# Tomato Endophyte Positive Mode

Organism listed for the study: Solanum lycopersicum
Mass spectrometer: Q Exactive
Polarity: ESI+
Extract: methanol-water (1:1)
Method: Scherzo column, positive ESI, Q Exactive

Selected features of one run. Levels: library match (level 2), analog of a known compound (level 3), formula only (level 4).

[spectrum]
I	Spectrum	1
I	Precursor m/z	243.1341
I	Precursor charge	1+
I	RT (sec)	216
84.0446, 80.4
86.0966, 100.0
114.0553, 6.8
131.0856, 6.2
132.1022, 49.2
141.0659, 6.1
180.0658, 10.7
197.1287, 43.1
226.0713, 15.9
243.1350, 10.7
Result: Likely formula C11H18N2O4 ([M+H]+, ion C11H19N2O4+). Class: Carboxylic acids and derivatives.
Peak assignments: 243.1350 precursor; 197.1287 C10H17N2O2+ (CH2O2 lost); 180.0658 C9H10NO3+ (C2H9NO lost); 141.0659 C6H9N2O2+; 132.1022 C6H14NO2+; 131.0856 C10H11+; 114.0553 C5H8NO2+; 86.0966 C5H12N+; 84.0446 C4H6NO+
Possible structures for C11H18N2O4 [M+H]+ (probability): Pyroglutamylleucine, CC(C)CC(NC(=O)C1CCC(=O)N1)C(=O)O, p=13%; CC(C)CC1NC(=O)C(CCC(=O)O)NC1=O, p=3%; none of these, p=84%

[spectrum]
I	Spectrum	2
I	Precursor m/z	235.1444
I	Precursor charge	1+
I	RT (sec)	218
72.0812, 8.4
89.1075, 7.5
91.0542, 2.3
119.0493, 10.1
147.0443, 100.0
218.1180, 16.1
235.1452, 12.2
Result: [M+H]+ of C13H18N2O2. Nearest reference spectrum Coumaroyl putrescin, NCCCCNC(=O)C=Cc1ccc(O)cc1; the fit is partial, so an isomer is as likely. Belongs to Cinnamic acids and derivatives.
Peak assignments: 235.1452 precursor; 218.1180 C13H16NO2+ (NH3 lost); 147.0443 C9H7O2+ (C4H12N2 lost); 119.0493 C8H7O+; 91.0542 C7H7+; 89.1075 C4H13N2+

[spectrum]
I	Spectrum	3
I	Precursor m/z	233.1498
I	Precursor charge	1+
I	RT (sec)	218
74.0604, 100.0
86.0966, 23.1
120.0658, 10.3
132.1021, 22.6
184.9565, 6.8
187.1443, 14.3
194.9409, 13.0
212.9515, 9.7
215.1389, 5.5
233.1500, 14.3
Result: Likely formula C10H20N2O4 ([M+H]+, ion C10H21N2O4+). Class: Carboxylic acids and derivatives.
Peak assignments: 233.1500 precursor; 215.1389 C10H19N2O3+ (H2O lost); 187.1443 C9H19N2O2+ (CH2O2 lost); 132.1021 C6H14NO2+; 120.0658 C4H10NO3+; 86.0966 C5H12N+; 74.0604 C3H8NO+

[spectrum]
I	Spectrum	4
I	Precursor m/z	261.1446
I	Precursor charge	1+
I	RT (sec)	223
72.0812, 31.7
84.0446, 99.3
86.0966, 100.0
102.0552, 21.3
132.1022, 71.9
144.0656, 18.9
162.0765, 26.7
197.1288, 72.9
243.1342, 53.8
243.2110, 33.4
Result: Likely formula C11H20N2O5 ([M+H]+, ion C11H21N2O5+). Class: Carboxylic acids and derivatives.
Peak assignments: 243.1342 C11H19N2O4+ (H2O lost); 197.1288 C10H17N2O2+ (CH2O2 + H2O lost); 162.0765 C6H12NO4+ (C5H9NO lost); 144.0656 C6H10NO3+; 132.1022 C6H14NO2+; 102.0552 C4H8NO2+; 86.0966 C5H12N+; 84.0446 C4H6NO+; 72.0812 C4H10N+
Possible structures for C11H20N2O5 [M+H]+ (probability): Glu-Leu, CC(C)CC(NC(=O)C(N)CCC(=O)O)C(=O)O, p=34%; none of these, p=66%

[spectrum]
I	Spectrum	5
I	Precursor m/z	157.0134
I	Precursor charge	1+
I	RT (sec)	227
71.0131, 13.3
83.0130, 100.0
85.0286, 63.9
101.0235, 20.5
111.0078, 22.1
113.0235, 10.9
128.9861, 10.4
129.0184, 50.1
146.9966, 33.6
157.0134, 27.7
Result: Composition C6H5O5+; not identified further.
Peak assignments: 157.0134 precursor; 129.0184 C5H5O4+ (CO lost); 113.0235 C5H5O3+ (CO2 lost); 111.0078 C5H3O3+ (CH2O2 lost); 101.0235 C4H5O3+ (C2O2 lost); 85.0286 C4H5O2+ (C2O3 lost); 83.0130 C4H3O2+ (C2H2O3 lost); 71.0131 C3H3O2+ (C3H2O3 lost)

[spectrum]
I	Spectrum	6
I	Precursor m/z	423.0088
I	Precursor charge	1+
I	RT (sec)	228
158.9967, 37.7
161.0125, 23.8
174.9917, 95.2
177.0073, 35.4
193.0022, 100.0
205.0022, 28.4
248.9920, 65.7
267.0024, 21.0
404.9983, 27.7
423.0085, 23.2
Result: Level 4: C10H17O14P2+.
Peak assignments: 423.0085 precursor; 404.9983 C10H15O13P2+ (H2O lost); 267.0024 C4H13O9P2+; 248.9920 C4H11O8P2+; 205.0022 C3H11O6P2+; 193.0022 C2H11O6P2+; 177.0073 C2H11O5P2+; 174.9917 C2H9O5P2+; 161.0125 C2H11O4P2+; 158.9967 C2H9O4P2+

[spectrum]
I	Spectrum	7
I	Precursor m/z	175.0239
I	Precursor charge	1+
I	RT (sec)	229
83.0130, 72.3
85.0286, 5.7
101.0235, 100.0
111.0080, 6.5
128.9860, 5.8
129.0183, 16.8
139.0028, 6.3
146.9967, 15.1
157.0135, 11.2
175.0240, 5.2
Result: Composition C6H7O6+; not identified further.
Peak assignments: 175.0240 precursor; 157.0135 C6H5O5+ (H2O lost); 129.0183 C5H5O4+ (CH2O2 lost); 111.0080 C5H3O3+ (CH2O2 + H2O lost); 101.0235 C4H5O3+ (C2H2O3 lost); 85.0286 C4H5O2+ (C2H2O4 lost); 83.0130 C4H3O2+ (C2H4O4 lost)

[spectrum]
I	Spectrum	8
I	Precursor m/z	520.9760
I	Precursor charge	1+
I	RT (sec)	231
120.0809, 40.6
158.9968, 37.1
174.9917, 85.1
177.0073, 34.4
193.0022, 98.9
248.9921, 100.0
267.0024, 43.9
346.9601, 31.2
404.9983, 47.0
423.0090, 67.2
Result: No annotation.

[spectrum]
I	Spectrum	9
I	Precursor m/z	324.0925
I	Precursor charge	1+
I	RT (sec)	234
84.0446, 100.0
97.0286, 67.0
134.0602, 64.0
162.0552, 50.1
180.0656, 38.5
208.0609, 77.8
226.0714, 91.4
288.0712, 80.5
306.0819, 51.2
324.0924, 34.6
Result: Likely formula C11H17NO10 ([M+H]+, ion C11H18NO10+). Class: Carboxylic acids and derivatives.
Peak assignments: 324.0924 precursor; 306.0819 C11H16NO9+ (H2O lost); 288.0712 C11H14NO8+ (2 H2O lost); 226.0714 C10H12NO5+ (CH6O5 lost); 208.0609 C10H10NO4+; 180.0656 C9H10NO3+; 162.0552 C9H8NO2+; 134.0602 C8H8NO+; 97.0286 C5H5O2+; 84.0446 C4H6NO+
Possible structures for C11H17NO10 [M+H]+ (probability): O=C(O)CCC(NC(=O)C1OC(O)C(O)C(O)C1O)C(=O)O (in silico), p=12%; O=C(O)C(CCNC(=O)C1OC(O)C(O)C(O)C1O)C(=O)O, p=6%; none of these, p=82%

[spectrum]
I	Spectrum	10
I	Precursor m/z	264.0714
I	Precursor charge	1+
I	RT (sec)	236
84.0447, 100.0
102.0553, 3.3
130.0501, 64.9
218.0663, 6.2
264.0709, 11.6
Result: Likely formula C9H13NO8 ([M+H]+, ion C9H14NO8+). Class: Carboxylic acids and derivatives.
Peak assignments: 264.0709 precursor; 218.0663 C8H12NO6+ (CH2O2 lost); 130.0501 C5H8NO3+; 84.0447 C4H6NO+

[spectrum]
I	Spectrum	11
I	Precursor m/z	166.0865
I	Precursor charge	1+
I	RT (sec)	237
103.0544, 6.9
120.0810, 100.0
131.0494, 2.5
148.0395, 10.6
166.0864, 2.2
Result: Putatively Phenylalanine (C9H11NO2, [M+H]+): NC(Cc1ccccc1)C(=O)O. Compound class: Organic acids and derivatives > Carboxylic acids and derivatives.
Peak assignments: 166.0864 precursor; 131.0494 C9H7O+ (H2O + NH3 lost); 120.0810 C8H10N+ (CH2O2 lost); 103.0544 C8H7+ (CH5NO2 lost)

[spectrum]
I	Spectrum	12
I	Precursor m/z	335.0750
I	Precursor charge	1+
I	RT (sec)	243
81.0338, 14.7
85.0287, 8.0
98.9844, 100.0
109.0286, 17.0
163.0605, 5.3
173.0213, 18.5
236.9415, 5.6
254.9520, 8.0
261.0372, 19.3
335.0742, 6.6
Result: Likely formula C9H19O11P ([M+H]+, ion C9H20O11P+). Class: Glycerophospholipids.
Peak assignments: 335.0742 precursor; 261.0372 C6H14O9P+ (C3H6O2 lost); 173.0213 C3H10O6P+; 163.0605 C6H11O5+; 109.0286 C6H5O2+; 98.9844 H4O4P+; 85.0287 C4H5O2+; 81.0338 C5H5O+
Possible structures for C9H19O11P [M+H]+ (probability): Glycerylphosphoinositol, O=P(O)(OCC(O)CO)OC1C(O)C(O)C(O)C(O)C1O, p=39%; O=P(O)(OCC(O)CO)OC1OC(CO)C(O)C(O)C1O, p=4%; O=P(O)(OC(CO)CO)OC1C(O)C(O)C(O)C(O)C1O (in silico), p=3%; none of these, p=54%
